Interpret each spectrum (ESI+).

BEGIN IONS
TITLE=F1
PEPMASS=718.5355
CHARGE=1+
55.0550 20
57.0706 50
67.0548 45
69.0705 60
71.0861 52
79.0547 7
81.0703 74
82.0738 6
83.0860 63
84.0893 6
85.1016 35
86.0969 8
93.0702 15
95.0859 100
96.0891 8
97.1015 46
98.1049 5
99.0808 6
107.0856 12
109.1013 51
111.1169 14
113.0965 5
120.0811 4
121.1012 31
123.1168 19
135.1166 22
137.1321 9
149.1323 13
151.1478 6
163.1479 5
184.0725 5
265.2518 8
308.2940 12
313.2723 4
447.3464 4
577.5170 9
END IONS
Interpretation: PE 34:1, C39H76NO8P, [M+H]+ (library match). Eluted at 13.2 min.

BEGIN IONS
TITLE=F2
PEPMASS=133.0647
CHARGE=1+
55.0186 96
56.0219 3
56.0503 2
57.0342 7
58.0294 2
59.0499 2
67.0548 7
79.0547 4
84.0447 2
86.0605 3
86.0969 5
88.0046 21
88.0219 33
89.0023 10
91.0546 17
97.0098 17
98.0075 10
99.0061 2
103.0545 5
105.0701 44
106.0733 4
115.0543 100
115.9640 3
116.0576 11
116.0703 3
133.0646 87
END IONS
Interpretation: C9H8O, [M+H]+: cinnamaldehyde or an isomer (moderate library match). O=CC=Cc1ccccc1. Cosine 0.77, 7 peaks. Eluted at 13.8 min.

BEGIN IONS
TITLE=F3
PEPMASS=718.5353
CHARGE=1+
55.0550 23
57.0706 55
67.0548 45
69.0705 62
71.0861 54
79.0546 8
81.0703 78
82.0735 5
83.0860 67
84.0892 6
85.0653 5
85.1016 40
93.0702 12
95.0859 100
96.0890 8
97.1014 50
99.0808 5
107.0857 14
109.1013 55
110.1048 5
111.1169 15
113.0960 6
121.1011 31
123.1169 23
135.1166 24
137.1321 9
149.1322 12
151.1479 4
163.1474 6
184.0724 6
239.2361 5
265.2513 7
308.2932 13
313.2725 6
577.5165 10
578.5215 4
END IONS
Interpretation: Level 4: C39H77NO8P+. Eluted at 13.8 min.

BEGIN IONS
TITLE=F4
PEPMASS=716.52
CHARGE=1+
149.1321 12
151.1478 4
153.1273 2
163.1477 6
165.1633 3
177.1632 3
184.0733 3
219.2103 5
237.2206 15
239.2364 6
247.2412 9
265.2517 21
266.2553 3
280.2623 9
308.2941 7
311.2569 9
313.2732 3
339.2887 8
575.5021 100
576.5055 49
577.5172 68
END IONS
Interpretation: phosphatidylethanolamine; PE 34:2; C39H74NO8P; [M+H]+. Eluted at 14.2 min.

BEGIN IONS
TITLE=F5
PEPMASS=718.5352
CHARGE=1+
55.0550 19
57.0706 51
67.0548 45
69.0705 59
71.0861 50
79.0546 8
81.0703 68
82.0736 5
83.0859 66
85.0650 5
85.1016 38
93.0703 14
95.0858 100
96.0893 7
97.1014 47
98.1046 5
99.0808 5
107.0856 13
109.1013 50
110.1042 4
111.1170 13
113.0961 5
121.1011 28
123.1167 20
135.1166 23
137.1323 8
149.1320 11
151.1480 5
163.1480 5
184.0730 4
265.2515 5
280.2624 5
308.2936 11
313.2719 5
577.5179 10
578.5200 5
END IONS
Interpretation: Lipid PE 34:1 (C39H76NO8P, [M+H]+), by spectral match. Eluted at 14.6 min.

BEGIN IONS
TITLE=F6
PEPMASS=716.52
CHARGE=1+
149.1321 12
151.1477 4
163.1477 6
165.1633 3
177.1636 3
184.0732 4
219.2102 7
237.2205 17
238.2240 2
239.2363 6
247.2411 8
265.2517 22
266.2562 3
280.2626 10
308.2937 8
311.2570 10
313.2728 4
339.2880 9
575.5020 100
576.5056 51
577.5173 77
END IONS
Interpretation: Level 3: PE 34:2 | C39H74NO8P | [M+H]+. Only the total of carbons and double bonds is known. Eluted at 14.6 min.

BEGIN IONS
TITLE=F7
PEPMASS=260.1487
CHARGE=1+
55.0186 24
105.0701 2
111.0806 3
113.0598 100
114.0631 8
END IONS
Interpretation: Tentative: dipropylene glycol diacrylate (C12H18O5, [M+NH4]+), CCC(OC(=O)C=C)OC(CC)OC(=O)C=C, or a close isomer. Eluted at 14.8 min.

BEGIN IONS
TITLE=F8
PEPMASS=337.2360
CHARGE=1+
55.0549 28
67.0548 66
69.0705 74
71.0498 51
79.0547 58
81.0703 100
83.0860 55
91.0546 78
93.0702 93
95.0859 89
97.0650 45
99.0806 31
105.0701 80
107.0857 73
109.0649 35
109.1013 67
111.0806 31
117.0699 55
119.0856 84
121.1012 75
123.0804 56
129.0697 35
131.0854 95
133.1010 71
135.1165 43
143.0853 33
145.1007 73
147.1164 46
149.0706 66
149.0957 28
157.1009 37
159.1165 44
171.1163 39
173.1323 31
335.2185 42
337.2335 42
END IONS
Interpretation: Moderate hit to 14-hydroxy-14-(hydroxymethyl)-5,9-dimethyltetracyclo[11.2.1.0,.0,]hexadecane-5-carboxylic acid, C1CC2C(C)(C(=O)O)CCCC2(C)C2CCC3CC12CC3(O)CO; C20H32O4 as [M+H]+. The formula is firmer than the structure. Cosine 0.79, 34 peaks. Eluted at 15.1 min.

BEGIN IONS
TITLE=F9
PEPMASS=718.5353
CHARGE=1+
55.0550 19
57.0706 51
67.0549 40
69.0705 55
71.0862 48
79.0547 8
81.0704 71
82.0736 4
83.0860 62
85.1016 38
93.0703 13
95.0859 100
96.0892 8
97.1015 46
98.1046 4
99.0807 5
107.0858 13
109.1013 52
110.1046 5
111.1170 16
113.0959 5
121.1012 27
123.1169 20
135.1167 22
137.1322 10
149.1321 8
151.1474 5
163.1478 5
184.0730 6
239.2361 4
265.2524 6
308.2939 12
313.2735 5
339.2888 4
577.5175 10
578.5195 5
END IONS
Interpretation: Formula only (level 4): ion C39H77NO8P+; adduct uncertain. Eluted at 15.3 min.

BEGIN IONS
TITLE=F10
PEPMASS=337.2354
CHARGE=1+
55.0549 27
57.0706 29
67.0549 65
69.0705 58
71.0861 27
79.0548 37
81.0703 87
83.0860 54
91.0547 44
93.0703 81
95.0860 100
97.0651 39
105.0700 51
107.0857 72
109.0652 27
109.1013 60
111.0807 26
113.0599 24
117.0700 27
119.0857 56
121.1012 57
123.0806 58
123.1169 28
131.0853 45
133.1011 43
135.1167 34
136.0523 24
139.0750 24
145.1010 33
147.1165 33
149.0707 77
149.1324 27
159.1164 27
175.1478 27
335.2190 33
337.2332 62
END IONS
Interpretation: Level 3: C20H32O4 | [M+H]+ | 14-hydroxy-14-(hydroxymethyl)-5,9-dimethyltetracyclo[11.2.1.0,.0,]hexadecane-5-carboxylic acid or isomer | CC1(C(=O)O)CCCC2(C)C3CCC4CC3(CCC12)CC4(O)CO. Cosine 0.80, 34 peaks. Eluted at 15.7 min.

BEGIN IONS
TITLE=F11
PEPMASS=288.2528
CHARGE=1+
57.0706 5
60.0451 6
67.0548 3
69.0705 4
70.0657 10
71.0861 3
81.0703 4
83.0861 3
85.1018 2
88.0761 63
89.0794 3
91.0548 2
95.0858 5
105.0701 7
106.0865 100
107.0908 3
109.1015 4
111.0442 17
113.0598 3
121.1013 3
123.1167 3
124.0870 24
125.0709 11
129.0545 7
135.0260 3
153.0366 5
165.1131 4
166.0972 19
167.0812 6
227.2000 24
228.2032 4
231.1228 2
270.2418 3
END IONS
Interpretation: Level 3: C16H33NO3 | [M+H]+ | Lauryl diethanolamide or isomer | CCCCCCCCCCCC(=O)N(CCO)CCO Chain, branch and double-bond positions are not determined. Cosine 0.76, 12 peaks. Eluted at 15.8 min.

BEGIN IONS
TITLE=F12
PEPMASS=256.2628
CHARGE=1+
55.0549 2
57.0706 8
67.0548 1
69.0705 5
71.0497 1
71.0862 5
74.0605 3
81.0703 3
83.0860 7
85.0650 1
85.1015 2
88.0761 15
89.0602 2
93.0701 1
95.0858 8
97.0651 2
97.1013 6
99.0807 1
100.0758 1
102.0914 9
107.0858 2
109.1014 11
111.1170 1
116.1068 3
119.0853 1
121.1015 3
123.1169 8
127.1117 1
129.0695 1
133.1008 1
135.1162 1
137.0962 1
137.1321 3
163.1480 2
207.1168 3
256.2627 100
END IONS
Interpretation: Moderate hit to Palmitamide, CCCCCCCCCCCCCCCC(N)=O; C16H33NO as [M+H]+. The formula is firmer than the structure. Branching and double-bond position are not determined by this spectrum. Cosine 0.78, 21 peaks. Eluted at 15.9 min.

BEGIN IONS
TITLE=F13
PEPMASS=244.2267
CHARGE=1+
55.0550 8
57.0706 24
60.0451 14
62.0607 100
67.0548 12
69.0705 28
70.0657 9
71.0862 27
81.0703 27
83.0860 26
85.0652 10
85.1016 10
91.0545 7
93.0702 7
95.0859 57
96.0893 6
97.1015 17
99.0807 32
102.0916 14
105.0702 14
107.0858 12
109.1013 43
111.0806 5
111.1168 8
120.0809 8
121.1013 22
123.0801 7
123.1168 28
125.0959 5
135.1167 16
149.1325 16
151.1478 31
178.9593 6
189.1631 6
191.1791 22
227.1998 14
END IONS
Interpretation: Level 3: NAE 12:0 | C14H29NO2 | [M+H]+. Eluted at 16.2 min.

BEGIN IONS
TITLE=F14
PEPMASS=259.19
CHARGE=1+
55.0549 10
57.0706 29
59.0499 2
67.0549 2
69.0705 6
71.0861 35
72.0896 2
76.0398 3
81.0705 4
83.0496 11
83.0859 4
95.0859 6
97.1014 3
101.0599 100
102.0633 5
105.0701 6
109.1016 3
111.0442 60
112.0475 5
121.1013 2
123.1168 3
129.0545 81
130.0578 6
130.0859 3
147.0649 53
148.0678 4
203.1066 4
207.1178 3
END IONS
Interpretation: [M+H]+ of C14H26O4. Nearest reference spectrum dibutyladipate, C(CC)COC(=O)CCCCC(=O)OCCCC; the fit is partial, so an isomer is as likely. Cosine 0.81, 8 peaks. Eluted at 16.8 min.

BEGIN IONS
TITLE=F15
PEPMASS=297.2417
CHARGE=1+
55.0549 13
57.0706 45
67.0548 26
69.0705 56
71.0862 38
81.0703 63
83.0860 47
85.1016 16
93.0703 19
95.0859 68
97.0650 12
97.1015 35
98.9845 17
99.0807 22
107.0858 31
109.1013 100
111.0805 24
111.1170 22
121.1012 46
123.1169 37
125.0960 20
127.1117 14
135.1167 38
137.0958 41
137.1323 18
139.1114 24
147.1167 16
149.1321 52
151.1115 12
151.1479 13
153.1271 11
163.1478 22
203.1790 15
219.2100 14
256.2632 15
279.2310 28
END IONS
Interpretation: Level 3: C18H32O3 | [M+H]+ | FA 18:2;O or isomer. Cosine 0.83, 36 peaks. Eluted at 17.4 min.

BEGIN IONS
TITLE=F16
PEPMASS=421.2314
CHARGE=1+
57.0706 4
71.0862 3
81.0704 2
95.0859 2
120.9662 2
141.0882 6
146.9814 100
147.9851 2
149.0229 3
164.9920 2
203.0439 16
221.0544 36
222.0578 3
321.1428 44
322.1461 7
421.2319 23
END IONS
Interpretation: Tri(butoxyethyl)phosphate, C18H39O7P, [M+Na]+, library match (level 2). SMILES CCCCOCCOP(=O)(OCCOCCCC)OCCOCCCC No standard was run, so an isomer is possible. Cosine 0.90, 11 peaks. Eluted at 17.9 min.

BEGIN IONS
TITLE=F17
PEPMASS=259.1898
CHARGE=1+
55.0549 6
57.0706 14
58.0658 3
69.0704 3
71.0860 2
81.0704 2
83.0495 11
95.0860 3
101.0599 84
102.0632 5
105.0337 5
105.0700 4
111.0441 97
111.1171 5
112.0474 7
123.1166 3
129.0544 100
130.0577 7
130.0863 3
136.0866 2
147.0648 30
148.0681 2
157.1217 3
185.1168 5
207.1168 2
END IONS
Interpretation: [M+H]+, C14H26O4, O(CCCC)C(=O)CCCCC(=O)OCCCC, dibutyladipate [level 2] Isomers are not excluded. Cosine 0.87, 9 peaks. Eluted at 18.1 min.

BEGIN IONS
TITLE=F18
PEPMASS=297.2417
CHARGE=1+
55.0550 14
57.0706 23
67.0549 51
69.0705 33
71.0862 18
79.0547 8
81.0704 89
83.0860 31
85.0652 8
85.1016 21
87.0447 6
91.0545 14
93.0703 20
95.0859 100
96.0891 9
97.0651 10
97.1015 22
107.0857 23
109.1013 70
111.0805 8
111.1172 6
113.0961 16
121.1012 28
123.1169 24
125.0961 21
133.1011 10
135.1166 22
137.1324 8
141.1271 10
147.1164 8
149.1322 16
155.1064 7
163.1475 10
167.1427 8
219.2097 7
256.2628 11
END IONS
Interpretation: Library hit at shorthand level: FA 18:2;O | C18H32O3 | [M+H]+. Eluted at 18.3 min.

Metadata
Organism: Nostoc punctiforme
MS platform: Q Exactive
Preparation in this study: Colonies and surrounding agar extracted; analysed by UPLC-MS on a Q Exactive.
Study design: Nostoc punctiforme wild type and a pks2 knockout mutant were grown on nitrogen-replete (BG11) and nitrogen-free (BG110) agar. Colonies and surrounding agar were extracted to compare metabolite profiles between mutant and wild type.
Medium: BG110 agar (no nitrogen)
Strain: ATCC 29133 (PCC 73102)
Extract: colony and surrounding agar
Genotype: wild type
Project: Nostoc punctiforme ATCC 29133
